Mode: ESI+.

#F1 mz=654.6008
MZ=57.0701; abundance=11; label=C4H9+
MZ=60.0445; abundance=100; label=C2H6NO+
MZ=67.0543; abundance=12; label=C5H7+
MZ=69.0698; abundance=9; label=C5H9+
MZ=81.0696; abundance=18; label=C6H9+
MZ=83.0853; abundance=11; label=C6H11+
MZ=93.0699; abundance=9; label=C7H9+
MZ=95.0853; abundance=17; label=C7H11+
MZ=97.1010; abundance=10; label=C7H13+
MZ=109.1009; abundance=8; label=C8H13+
MZ=119.0853; abundance=10; label=C9H11+
MZ=121.1009; abundance=10
MZ=133.1007; abundance=8; label=C10H13+
MZ=245.2257; abundance=8; label=C18H29+
MZ=262.2523; abundance=65; label=C18H32N+
MZ=263.2363; abundance=10; label=C18H31O+
MZ=280.2627; abundance=53; label=C18H34NO+
MZ=298.2729; abundance=25; label=C18H36NO2+
MZ=618.5767; abundance=15
MZ=636.5898; abundance=75; label=C40H78NO4+ loss of H2O
MZ=637.5910; abundance=17
MZ=654.5998; abundance=7; label=precursor
Annotation?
C40H80NO5+; most likely C40H79NO5 as [M+H]+. No structure assigned. Class: Sphingolipids. Confidence 0.99. Retention 12.0 min.

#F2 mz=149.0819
MZ=66.0339; abundance=4
MZ=67.0291; abundance=100; label=C3H3N2+ loss of C4H6N2
MZ=68.0494; abundance=4; label=C4H6N+ loss of C3H3N3
MZ=81.0447; abundance=3
MZ=105.0697; abundance=6
MZ=107.0602; abundance=13; label=C6H7N2+ loss of CH2N2
MZ=108.0567; abundance=5
MZ=108.0680; abundance=19; label=C6H8N2+•
MZ=109.0760; abundance=6; label=C6H9N2+ loss of CN2
MZ=110.0836; abundance=3
MZ=122.0710; abundance=14; label=C6H8N3+ loss of HCN
MZ=140.0816; abundance=6
MZ=149.0818; abundance=54; label=precursor
Best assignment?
Ion formula C7H9N4+; adduct and structure open. Confidence 1.00. Retention 11.4 min.

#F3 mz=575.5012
MZ=55.0545; abundance=16; label=C4H7+
MZ=57.0700; abundance=56; label=C4H9+
MZ=67.0542; abundance=76; label=C5H7+
MZ=69.0698; abundance=32; label=C5H9+
MZ=71.0854; abundance=53; label=C5H11+
MZ=79.0540; abundance=14; label=C6H7+
MZ=81.0697; abundance=97; label=C6H9+
MZ=83.0853; abundance=37; label=C6H11+
MZ=85.1010; abundance=34; label=C6H13+
MZ=91.0541; abundance=9; label=C7H7+
MZ=93.0697; abundance=17; label=C7H9+
MZ=95.0853; abundance=97; label=C7H11+
MZ=97.1010; abundance=21; label=C7H13+
MZ=107.0853; abundance=15; label=C8H11+
MZ=109.1009; abundance=45; label=C8H13+
MZ=121.1010; abundance=16
MZ=123.1164; abundance=23; label=C9H15+
MZ=133.1008; abundance=10; label=C10H13+
MZ=137.1324; abundance=12; label=C10H17+
MZ=239.2365; abundance=9; label=C16H31O+
MZ=263.2357; abundance=11; label=C18H31O+
MZ=575.5018; abundance=100; label=precursor
Annotation?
C37H67O4+; most likely C37H68O5 as [M+H-H2O]+. No structure assigned. Confidence 0.95. Retention 11.5 min.

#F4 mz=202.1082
MZ=62.0601; abundance=5
MZ=69.9608; abundance=4
MZ=79.0289; abundance=5; label=C4H3N2+ loss of C6H9N3
MZ=93.0446; abundance=5; label=C5H5N2+ loss of C5H7N3
MZ=93.0695; abundance=3
MZ=102.0911; abundance=9
MZ=120.0554; abundance=22; label=C6H6N3+ loss of C4H6N2
MZ=121.0631; abundance=4
MZ=122.0710; abundance=2
MZ=124.0863; abundance=3
MZ=128.1430; abundance=3
MZ=134.0711; abundance=4
MZ=138.0658; abundance=5
MZ=144.0805; abundance=32
MZ=160.0733; abundance=7
MZ=161.0596; abundance=3
MZ=161.0818; abundance=100; label=C8H9N4+ loss of C2H3N
MZ=162.0872; abundance=5
MZ=165.0907; abundance=4
MZ=175.0975; abundance=4; label=C9H11N4+ loss of HCN
MZ=179.0923; abundance=15
MZ=202.1082; abundance=39; label=precursor
Identity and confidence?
Ion formula C10H12N5+; adduct and structure open. Confidence 0.99. Retention 11.7 min.

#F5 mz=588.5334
MZ=62.0601; abundance=41
MZ=69.0698; abundance=2
MZ=81.0697; abundance=3; label=C6H9+
MZ=95.0853; abundance=4; label=C7H11+
MZ=98.0598; abundance=3
MZ=306.2783; abundance=100; label=C20H36NO+
MZ=307.2833; abundance=10
MZ=308.2939; abundance=26
MZ=309.3015; abundance=2
MZ=324.2887; abundance=25; label=C20H38NO2+
MZ=325.2921; abundance=3
MZ=326.3046; abundance=7
What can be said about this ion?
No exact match. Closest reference: Cer 36:2;O2 ([M+H-H2O]+ 546.5245), shifted by +42.0106 (+C2H2O). That gives C38H70NO3+. Treat the relationship as a lead only. Retention 11.4 min.

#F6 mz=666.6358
MZ=57.0701; abundance=13; label=C4H9+
MZ=60.0445; abundance=100; label=C2H6NO+
MZ=67.0542; abundance=14; label=C5H7+
MZ=69.0699; abundance=5; label=C5H9+
MZ=71.0855; abundance=16; label=C5H11+
MZ=81.0697; abundance=19; label=C6H9+
MZ=83.0854; abundance=12; label=C6H11+
MZ=91.0540; abundance=4; label=C7H7+
MZ=95.0852; abundance=18; label=C7H11+
MZ=97.1013; abundance=5; label=C7H13+
MZ=107.0854; abundance=4; label=C8H11+
MZ=109.1007; abundance=11; label=C8H13+
MZ=119.0853; abundance=4; label=C9H11+
MZ=262.2520; abundance=42; label=C18H32N+
MZ=263.2558; abundance=9
MZ=264.2679; abundance=9; label=C18H34N+
MZ=280.2624; abundance=34; label=C18H34NO+
MZ=298.2743; abundance=20; label=C18H36NO2+
MZ=316.2865; abundance=4
MZ=368.3881; abundance=15; label=C24H50NO+
MZ=630.6155; abundance=4; label=C42H80NO2+ loss of 2 H2O
MZ=648.6234; abundance=40
What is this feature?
C42H84NO4+; most likely C42H83NO4 as [M+H]+. No structure assigned. Confidence 0.97. Retention 11.9 min.

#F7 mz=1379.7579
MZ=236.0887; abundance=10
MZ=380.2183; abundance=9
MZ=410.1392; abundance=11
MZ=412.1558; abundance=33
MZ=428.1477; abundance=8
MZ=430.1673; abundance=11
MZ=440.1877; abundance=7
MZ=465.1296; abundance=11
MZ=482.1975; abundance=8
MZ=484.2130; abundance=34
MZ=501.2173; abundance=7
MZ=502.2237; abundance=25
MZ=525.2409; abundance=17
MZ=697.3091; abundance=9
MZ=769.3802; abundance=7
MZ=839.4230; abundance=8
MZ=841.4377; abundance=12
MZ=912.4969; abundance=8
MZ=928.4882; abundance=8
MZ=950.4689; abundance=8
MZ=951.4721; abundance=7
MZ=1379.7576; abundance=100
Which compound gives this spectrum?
Unknown. Retention 11.7 min.

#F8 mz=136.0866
MZ=54.0340; abundance=4; label=C3H4N+ loss of C4H6N2
MZ=55.0418; abundance=3
MZ=68.0495; abundance=10; label=C4H6N+ loss of C3H4N2
MZ=79.0541; abundance=3; label=C6H7+ loss of CH3N3
MZ=81.0446; abundance=2; label=C4H5N2+ loss of C3H5N
MZ=91.0539; abundance=3
MZ=93.0445; abundance=6; label=C5H5N2+ loss of C2H5N
MZ=94.0523; abundance=4; label=C5H6N2+•
MZ=95.0602; abundance=22; label=C5H7N2+ loss of C2H3N
MZ=96.0554; abundance=4; label=C4H6N3+ loss of C3H4
MZ=96.0680; abundance=18
MZ=107.0487; abundance=3
MZ=107.0600; abundance=3; label=C6H7N2+ loss of CH3N
MZ=107.0853; abundance=3
MZ=108.0440; abundance=4
MZ=109.0285; abundance=4
MZ=109.0758; abundance=26; label=C6H9N2+ loss of HCN
MZ=110.0707; abundance=3; label=C5H8N3+ loss of C2H2
MZ=119.0601; abundance=3; label=C7H7N2+ loss of NH3
MZ=127.0385; abundance=10
MZ=134.0706; abundance=5
MZ=136.0865; abundance=100; label=precursor
What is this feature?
Ion formula C7H10N3+; adduct and structure open. Confidence 1.00. Retention 11.3 min.

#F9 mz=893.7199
MZ=67.0542; abundance=90; label=C5H7+
MZ=69.0698; abundance=40; label=C5H9+
MZ=71.0855; abundance=28; label=C5H11+
MZ=79.0542; abundance=31; label=C6H7+
MZ=81.0697; abundance=100; label=C6H9+
MZ=83.0853; abundance=35; label=C6H11+
MZ=93.0697; abundance=49; label=C7H9+
MZ=95.0853; abundance=96; label=C7H11+
MZ=97.1010; abundance=28; label=C7H13+
MZ=105.0697; abundance=32; label=C8H9+
MZ=107.0853; abundance=43; label=C8H11+
MZ=109.1010; abundance=66; label=C8H13+
MZ=119.0852; abundance=29; label=C9H11+
MZ=121.1008; abundance=41
MZ=123.1163; abundance=27; label=C9H15+
MZ=133.1010; abundance=28; label=C10H13+
MZ=135.1166; abundance=41; label=C10H15+
MZ=161.1319; abundance=29; label=C12H17+
MZ=277.2155; abundance=65; label=C18H29O2+
MZ=599.5017; abundance=28
MZ=613.4808; abundance=78
MZ=893.7134; abundance=93; label=precursor
Annotation?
Ion formula probably C55H98NaO7+. Retention 11.9 min.

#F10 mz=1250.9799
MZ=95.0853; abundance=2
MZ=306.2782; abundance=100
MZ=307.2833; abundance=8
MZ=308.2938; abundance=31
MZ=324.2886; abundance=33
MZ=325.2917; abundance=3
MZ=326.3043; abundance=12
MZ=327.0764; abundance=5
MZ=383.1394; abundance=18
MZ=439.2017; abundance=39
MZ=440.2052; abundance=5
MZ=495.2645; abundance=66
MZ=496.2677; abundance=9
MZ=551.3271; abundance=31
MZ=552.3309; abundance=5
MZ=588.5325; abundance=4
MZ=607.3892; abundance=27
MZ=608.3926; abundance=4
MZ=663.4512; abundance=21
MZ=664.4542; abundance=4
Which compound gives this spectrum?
Unassigned. Retention 11.4 min.

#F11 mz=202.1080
MZ=62.0600; abundance=7
MZ=79.0288; abundance=6; label=C4H3N2+ loss of C6H9N3
MZ=81.0696; abundance=3
MZ=93.0447; abundance=3
MZ=93.0694; abundance=3
MZ=102.0913; abundance=10
MZ=119.0852; abundance=2
MZ=120.0554; abundance=26; label=C6H6N3+ loss of C4H6N2
MZ=121.0635; abundance=4
MZ=128.1437; abundance=6
MZ=138.0663; abundance=7
MZ=144.0804; abundance=63
MZ=160.0739; abundance=9
MZ=161.0819; abundance=100; label=C8H9N4+ loss of C2H3N
MZ=162.0545; abundance=2
MZ=165.0902; abundance=7
MZ=175.0979; abundance=2
MZ=179.0923; abundance=16
MZ=202.1079; abundance=29; label=precursor
Which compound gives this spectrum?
Ion formula C10H12N5+; adduct and structure open. Confidence 1.00. Retention 11.3 min.

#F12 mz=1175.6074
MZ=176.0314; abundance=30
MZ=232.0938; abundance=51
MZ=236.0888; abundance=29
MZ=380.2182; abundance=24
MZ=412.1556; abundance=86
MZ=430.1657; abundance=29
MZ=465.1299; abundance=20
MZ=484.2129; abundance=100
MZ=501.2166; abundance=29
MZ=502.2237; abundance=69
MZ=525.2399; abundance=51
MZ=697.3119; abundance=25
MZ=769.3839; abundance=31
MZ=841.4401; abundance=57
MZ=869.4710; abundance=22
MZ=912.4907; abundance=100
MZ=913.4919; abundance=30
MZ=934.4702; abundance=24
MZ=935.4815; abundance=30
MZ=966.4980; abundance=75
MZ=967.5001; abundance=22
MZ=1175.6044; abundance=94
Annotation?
No annotation. Retention 11.7 min.

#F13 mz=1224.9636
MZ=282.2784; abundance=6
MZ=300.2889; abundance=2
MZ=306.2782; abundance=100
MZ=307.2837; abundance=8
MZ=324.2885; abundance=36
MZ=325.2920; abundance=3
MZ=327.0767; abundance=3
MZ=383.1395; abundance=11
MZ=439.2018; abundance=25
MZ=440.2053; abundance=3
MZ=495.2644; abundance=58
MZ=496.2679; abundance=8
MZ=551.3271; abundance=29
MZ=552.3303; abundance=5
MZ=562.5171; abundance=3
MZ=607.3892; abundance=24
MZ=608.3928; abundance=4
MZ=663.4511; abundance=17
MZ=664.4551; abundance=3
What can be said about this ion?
Not annotated. Retention 11.4 min.

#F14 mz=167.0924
MZ=59.0605; abundance=2
MZ=83.0602; abundance=2
MZ=109.0758; abundance=4; label=C6H9N2+ loss of CH2N2O
MZ=124.0867; abundance=14; label=C6H10N3+ loss of HNCO
MZ=125.0819; abundance=100; label=C5H9N4+ loss of C2H2O
MZ=126.0857; abundance=3
MZ=126.1020; abundance=3
MZ=150.1021; abundance=8
MZ=167.0924; abundance=17; label=precursor
What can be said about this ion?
C7H11N4O+; most likely C7H10N4O as [M+H]+. No structure assigned. Confidence 0.95. Retention 11.7 min.
Ranked candidates for C7H10N4O [M+H]+: CC(=O)Nc1nc(C)nc(C)n1 (in silico): 0.06 | CC(=O)Nc1nnc(C)c(C)n1 (in silico): 0.05 | N-[6-(methylamino)pyrimidin-4-yl]acetamide, CNc1cc(NC(C)=O)ncn1: 0.04 | other: 0.85

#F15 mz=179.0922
MZ=56.0133; abundance=21; label=C2H2NO+ loss of C6H9N3
MZ=58.0653; abundance=6; label=C3H8N+ loss of C5H3N3O
MZ=81.0697; abundance=5; label=C6H9+ loss of C2H2N4O
MZ=95.0602; abundance=16; label=C5H7N2+ loss of C3H4N2O
MZ=95.0853; abundance=5
MZ=96.0554; abundance=9; label=C4H6N3+ loss of C4H5NO
MZ=97.0394; abundance=20; label=C4H5N2O+ loss of C4H6N2
MZ=110.0711; abundance=5; label=C5H8N3+ loss of C3H3NO
MZ=119.0488; abundance=10
MZ=120.0442; abundance=27; label=C7H6NO+ loss of CH5N3
MZ=120.0553; abundance=6; label=C6H6N3+ loss of C2H5NO
MZ=121.0646; abundance=9
MZ=124.0392; abundance=7
MZ=136.0868; abundance=5; label=C7H10N3+ loss of HNCO
MZ=137.0819; abundance=100; label=C6H9N4+ loss of C2H2O
MZ=138.0547; abundance=9
MZ=138.0660; abundance=9; label=C6H8N3O+ loss of C2H3N
MZ=138.0910; abundance=10
MZ=138.1024; abundance=8
MZ=150.0912; abundance=5
MZ=161.0591; abundance=7
MZ=179.0924; abundance=43; label=precursor
What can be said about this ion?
Ion formula probably C8H11N4O+. Confidence 0.81. Retention 11.3 min.

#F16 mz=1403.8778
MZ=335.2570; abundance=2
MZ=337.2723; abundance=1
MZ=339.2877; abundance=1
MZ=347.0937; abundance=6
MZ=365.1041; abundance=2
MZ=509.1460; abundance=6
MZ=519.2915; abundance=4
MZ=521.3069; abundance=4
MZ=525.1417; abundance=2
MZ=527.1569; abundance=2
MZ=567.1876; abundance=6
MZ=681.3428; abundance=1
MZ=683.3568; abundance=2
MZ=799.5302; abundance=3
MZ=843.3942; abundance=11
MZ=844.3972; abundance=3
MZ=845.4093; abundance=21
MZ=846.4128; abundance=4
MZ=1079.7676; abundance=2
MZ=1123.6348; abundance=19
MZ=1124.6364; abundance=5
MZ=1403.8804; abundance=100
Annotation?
No annotation. Retention 12.0 min.

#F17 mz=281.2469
MZ=55.0545; abundance=31
MZ=57.0700; abundance=43; label=C4H9+
MZ=67.0542; abundance=51; label=C5H7+
MZ=69.0699; abundance=94; label=C5H9+
MZ=71.0855; abundance=26; label=C5H11+
MZ=81.0697; abundance=80; label=C6H9+
MZ=83.0853; abundance=100; label=C6H11+ loss of C12H22O2
MZ=95.0854; abundance=83; label=C7H11+ loss of C11H22O2
MZ=97.1011; abundance=83; label=C7H13+ loss of C11H20O2
MZ=109.1012; abundance=63; label=C8H13+ loss of C10H20O2
MZ=111.1165; abundance=33; label=C8H15+ loss of C10H18O2
MZ=121.1007; abundance=24
MZ=123.1164; abundance=26; label=C9H15+ loss of C9H18O2
MZ=133.1011; abundance=23; label=C10H13+ loss of C8H20O2
MZ=135.1166; abundance=28; label=C10H15+ loss of C8H18O2
MZ=147.1164; abundance=38; label=C11H15+ loss of C7H18O2
MZ=149.1324; abundance=31; label=C11H17+ loss of C7H16O2
MZ=161.1321; abundance=25
MZ=175.1477; abundance=22
MZ=183.0647; abundance=46
MZ=245.2254; abundance=33; label=C18H29+ loss of 2 H2O
MZ=263.2362; abundance=33; label=C18H31O+ loss of H2O
Annotation?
Lipid FA 18:2 (C18H32O2, [M+H]+), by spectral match. Retention 11.7 min.

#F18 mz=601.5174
MZ=55.0544; abundance=22; label=C4H7+
MZ=57.0701; abundance=14; label=C4H9+
MZ=67.0542; abundance=70; label=C5H7+
MZ=69.0699; abundance=47; label=C5H9+
MZ=71.0855; abundance=9; label=C5H11+
MZ=79.0542; abundance=21; label=C6H7+
MZ=81.0697; abundance=91; label=C6H9+
MZ=83.0853; abundance=42; label=C6H11+
MZ=93.0697; abundance=28; label=C7H9+
MZ=95.0854; abundance=100; label=C7H11+
MZ=97.1010; abundance=25; label=C7H13+
MZ=105.0696; abundance=9; label=C8H9+
MZ=107.0854; abundance=17; label=C8H11+
MZ=109.1010; abundance=47; label=C8H13+
MZ=111.1166; abundance=10; label=C8H15+
MZ=121.1009; abundance=32
MZ=123.1165; abundance=23; label=C9H15+
MZ=133.1007; abundance=11; label=C10H13+
MZ=135.1163; abundance=22; label=C10H15+
MZ=137.1324; abundance=10; label=C10H17+
MZ=149.1321; abundance=8; label=C11H17+
MZ=601.5182; abundance=84; label=precursor
Best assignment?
C39H69O4+; most likely C39H70O5 as [M+H-H2O]+. No structure assigned. Class: Glycerolipids. Confidence 0.91. Retention 11.6 min.

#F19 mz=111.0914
MZ=54.0333; abundance=1; label=C3H4N+ loss of C3H7N
MZ=56.0489; abundance=2; label=C3H6N+ loss of C3H5N
MZ=58.0646; abundance=1; label=C3H8N+ loss of C3H3N
MZ=67.0536; abundance=1
MZ=68.0488; abundance=7; label=C4H6N+ loss of C2H5N
MZ=69.0446; abundance=7; label=C3H5N2+ loss of C3H6
MZ=69.0692; abundance=1
MZ=70.0651; abundance=19; label=C4H8N+ loss of C2H3N
MZ=71.0603; abundance=6; label=C3H7N2+ loss of C3H4
MZ=71.0726; abundance=1
MZ=81.0440; abundance=1; label=C4H5N2+ loss of C2H6
MZ=82.0520; abundance=1
MZ=82.0649; abundance=1; label=C5H8N+ loss of CH3N
MZ=83.0602; abundance=3; label=C4H7N2+ loss of C2H4
MZ=84.0806; abundance=2; label=C5H10N+ loss of HCN
MZ=85.0758; abundance=3; label=C4H9N2+ loss of C2H2
MZ=93.0441; abundance=1
MZ=93.0694; abundance=1
MZ=94.0649; abundance=5; label=C6H8N+ loss of NH3
MZ=95.0602; abundance=4; label=C5H7N2+ loss of CH4
MZ=96.0679; abundance=2
MZ=111.0914; abundance=100; label=precursor
Identity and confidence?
Ion formula C6H11N2+; adduct and structure open. Confidence 1.00. Retention 11.6 min.

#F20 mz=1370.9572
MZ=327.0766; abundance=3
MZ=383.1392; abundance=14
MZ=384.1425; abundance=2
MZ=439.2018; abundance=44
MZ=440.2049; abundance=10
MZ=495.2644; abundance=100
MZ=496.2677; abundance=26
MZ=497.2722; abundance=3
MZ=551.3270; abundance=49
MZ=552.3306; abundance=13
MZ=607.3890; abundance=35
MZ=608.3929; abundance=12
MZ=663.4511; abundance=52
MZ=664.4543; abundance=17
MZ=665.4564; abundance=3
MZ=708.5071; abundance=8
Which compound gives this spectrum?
No annotation. Retention 11.2 min.

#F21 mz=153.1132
MZ=70.0650; abundance=15; label=C4H8N+ loss of C3H5N3
MZ=71.0603; abundance=11; label=C3H7N2+ loss of C4H6N2
MZ=83.0490; abundance=15
MZ=85.0759; abundance=13; label=C4H9N2+ loss of C3H4N2
MZ=88.0041; abundance=11
MZ=89.0017; abundance=15
MZ=93.0697; abundance=11
MZ=95.0601; abundance=23; label=C5H7N2+ loss of C2H6N2
MZ=98.0071; abundance=12
MZ=107.0853; abundance=10
MZ=109.0758; abundance=11; label=C6H9N2+ loss of CH4N2
MZ=110.0597; abundance=11
MZ=110.0710; abundance=22; label=C5H8N3+ loss of C2H5N
MZ=111.0200; abundance=34
MZ=111.0797; abundance=24
MZ=111.0915; abundance=34; label=C6H11N2+ loss of CH2N2
MZ=112.0176; abundance=51
MZ=112.0502; abundance=14
MZ=112.0867; abundance=100; label=C5H10N3+ loss of C2H3N
MZ=135.0804; abundance=17
MZ=136.0866; abundance=38; label=C7H10N3+ loss of NH3
MZ=153.1128; abundance=74; label=precursor
Identity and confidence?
Ion formula C7H13N4+; adduct and structure open. Confidence 0.97. Retention 11.9 min.

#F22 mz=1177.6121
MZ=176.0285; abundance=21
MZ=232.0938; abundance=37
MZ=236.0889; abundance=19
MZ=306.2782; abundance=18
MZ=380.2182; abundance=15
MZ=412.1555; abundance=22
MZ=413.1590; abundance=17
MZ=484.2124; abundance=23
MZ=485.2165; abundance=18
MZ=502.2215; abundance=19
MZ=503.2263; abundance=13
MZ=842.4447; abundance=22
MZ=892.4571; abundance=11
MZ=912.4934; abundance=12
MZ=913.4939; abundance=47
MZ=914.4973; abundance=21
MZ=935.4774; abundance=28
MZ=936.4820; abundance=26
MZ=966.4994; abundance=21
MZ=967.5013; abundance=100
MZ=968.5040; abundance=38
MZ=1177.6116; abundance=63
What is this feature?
Unassigned. Retention 11.5 min.

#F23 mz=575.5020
MZ=55.0545; abundance=16; label=C4H7+
MZ=57.0701; abundance=58; label=C4H9+
MZ=67.0542; abundance=67; label=C5H7+
MZ=69.0698; abundance=28; label=C5H9+
MZ=71.0854; abundance=55; label=C5H11+
MZ=79.0541; abundance=12; label=C6H7+
MZ=81.0697; abundance=92; label=C6H9+
MZ=83.0854; abundance=32; label=C6H11+
MZ=85.1010; abundance=34; label=C6H13+
MZ=91.0540; abundance=9; label=C7H7+
MZ=93.0697; abundance=20; label=C7H9+
MZ=95.0854; abundance=95; label=C7H11+
MZ=97.1010; abundance=18; label=C7H13+
MZ=107.0853; abundance=12; label=C8H11+
MZ=109.1010; abundance=46; label=C8H13+
MZ=121.1010; abundance=12
MZ=123.1166; abundance=23; label=C9H15+
MZ=133.1009; abundance=8; label=C10H13+
MZ=137.1323; abundance=10; label=C10H17+
MZ=239.2364; abundance=9; label=C16H31O+
MZ=263.2353; abundance=8
MZ=575.5016; abundance=100; label=precursor
Best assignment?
C37H67O4+; most likely C37H68O5 as [M+H-H2O]+. No structure assigned. Class: Glycerolipids. Confidence 0.95. Retention 12.1 min.

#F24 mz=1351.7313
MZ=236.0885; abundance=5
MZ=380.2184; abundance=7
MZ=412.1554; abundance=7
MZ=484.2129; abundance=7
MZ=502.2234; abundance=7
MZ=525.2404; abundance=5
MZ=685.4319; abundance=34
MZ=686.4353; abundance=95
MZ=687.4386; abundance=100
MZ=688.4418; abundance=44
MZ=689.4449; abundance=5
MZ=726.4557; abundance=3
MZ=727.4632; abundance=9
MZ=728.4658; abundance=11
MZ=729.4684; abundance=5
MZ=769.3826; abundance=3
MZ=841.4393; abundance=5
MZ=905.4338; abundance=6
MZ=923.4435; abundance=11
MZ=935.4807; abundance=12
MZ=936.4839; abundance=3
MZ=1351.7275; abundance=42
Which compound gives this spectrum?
No confident match or formula. Retention 11.2 min.

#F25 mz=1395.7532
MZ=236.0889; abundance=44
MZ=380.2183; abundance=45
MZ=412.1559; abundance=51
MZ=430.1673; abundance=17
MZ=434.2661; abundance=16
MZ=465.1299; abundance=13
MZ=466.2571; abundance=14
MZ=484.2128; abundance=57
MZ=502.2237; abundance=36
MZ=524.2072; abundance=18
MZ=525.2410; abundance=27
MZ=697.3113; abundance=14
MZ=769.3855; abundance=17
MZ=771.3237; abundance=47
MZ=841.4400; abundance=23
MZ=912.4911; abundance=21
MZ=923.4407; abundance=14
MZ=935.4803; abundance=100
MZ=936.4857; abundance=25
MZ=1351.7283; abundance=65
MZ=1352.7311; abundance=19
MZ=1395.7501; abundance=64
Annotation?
Unassigned. Retention 11.8 min.

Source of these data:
Source: Alternaria
MS platform: Q Exactive
Study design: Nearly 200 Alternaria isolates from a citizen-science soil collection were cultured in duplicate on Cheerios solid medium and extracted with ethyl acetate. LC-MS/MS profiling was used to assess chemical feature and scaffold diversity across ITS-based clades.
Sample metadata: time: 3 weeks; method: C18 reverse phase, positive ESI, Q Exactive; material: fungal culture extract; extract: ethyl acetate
Data set: Chemical and Genetic Fungal Diversity
